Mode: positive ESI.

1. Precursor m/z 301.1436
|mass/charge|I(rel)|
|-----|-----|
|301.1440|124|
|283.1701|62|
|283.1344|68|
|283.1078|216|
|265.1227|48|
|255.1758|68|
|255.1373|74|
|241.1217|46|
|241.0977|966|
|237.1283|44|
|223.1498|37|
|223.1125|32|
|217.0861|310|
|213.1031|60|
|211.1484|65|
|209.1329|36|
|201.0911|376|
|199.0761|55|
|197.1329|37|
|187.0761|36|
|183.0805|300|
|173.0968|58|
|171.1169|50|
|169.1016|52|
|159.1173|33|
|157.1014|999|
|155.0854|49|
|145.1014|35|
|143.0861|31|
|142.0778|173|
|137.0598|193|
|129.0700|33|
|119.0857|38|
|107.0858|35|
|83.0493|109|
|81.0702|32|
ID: Composition C18H21O4+; not identified further. Estimated probability 1.00. RT = 7.6 min.
Peaks:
  83.0493 C5H7O+
  137.0598 C8H9O2+ (loss of C10H12O2)
  142.0778 C11H10+•
  155.0854 C12H11+ (loss of C6H10O4)
  157.1014 C12H13+ (loss of C6H8O4)
  169.1016 C13H13+ (loss of C5H8O4)
  171.1169 C13H15+ (loss of C5H6O4)
  173.0968 C12H13O+ (loss of C6H8O3)
  183.0805 C13H11O+ (loss of C5H10O3)
  199.0761 C13H11O2+ (loss of C5H10O2)
  201.0911 C13H13O2+ (loss of C5H8O2)
  211.1484 C16H19+ (loss of C2H2O4)
  217.0861 C13H13O3+ (loss of C5H8O)
  237.1283 C17H17O+ (loss of CH2O2 + H2O)
  241.1217 C16H17O2+ (loss of C2H4O2)
  255.1373 C17H19O2+ (loss of CH2O2)
  265.1227 C18H17O2+ (loss of 2 H2O)
  301.1440 precursor

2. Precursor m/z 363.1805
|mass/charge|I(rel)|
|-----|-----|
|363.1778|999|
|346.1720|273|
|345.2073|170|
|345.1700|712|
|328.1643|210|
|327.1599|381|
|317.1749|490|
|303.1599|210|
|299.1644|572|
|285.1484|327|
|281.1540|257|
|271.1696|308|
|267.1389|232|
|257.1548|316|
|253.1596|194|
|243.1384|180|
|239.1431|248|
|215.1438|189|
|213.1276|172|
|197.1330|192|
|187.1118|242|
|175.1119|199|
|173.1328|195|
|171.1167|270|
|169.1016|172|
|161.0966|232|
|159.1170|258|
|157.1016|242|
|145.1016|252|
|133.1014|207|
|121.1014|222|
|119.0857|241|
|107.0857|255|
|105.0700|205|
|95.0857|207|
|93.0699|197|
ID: Unknown. RT = 7.7 min

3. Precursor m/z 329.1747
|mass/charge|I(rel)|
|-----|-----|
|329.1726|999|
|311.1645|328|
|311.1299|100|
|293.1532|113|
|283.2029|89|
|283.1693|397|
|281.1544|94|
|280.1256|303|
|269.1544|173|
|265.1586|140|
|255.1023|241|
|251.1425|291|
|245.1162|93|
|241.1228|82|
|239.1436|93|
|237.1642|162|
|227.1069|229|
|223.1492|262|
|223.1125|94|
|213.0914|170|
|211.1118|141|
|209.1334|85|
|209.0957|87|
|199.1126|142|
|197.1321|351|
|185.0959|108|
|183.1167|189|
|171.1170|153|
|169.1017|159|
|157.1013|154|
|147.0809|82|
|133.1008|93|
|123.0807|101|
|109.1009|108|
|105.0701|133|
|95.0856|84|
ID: Not annotated. RT = 8.8 min

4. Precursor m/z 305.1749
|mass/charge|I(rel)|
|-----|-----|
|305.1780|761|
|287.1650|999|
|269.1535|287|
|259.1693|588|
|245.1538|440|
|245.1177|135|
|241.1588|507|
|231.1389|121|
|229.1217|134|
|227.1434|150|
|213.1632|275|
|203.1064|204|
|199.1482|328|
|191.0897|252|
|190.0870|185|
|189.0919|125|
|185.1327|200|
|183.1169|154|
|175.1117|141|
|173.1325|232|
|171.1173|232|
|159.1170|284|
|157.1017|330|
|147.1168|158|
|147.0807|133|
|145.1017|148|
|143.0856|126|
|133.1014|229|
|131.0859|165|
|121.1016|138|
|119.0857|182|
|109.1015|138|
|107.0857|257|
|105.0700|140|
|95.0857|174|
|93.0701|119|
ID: No confident match or formula. RT = 8.8 min

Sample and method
Source given for the study: environmental samples
MS platform: Q Exactive
Preparation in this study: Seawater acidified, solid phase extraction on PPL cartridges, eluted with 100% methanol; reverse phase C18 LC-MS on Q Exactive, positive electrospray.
Extract: solid phase extraction (PPL), methanol
Setting: oxycline
Method: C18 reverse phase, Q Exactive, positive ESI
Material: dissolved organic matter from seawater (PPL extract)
Study: Lab ETNP 2017 and 2018
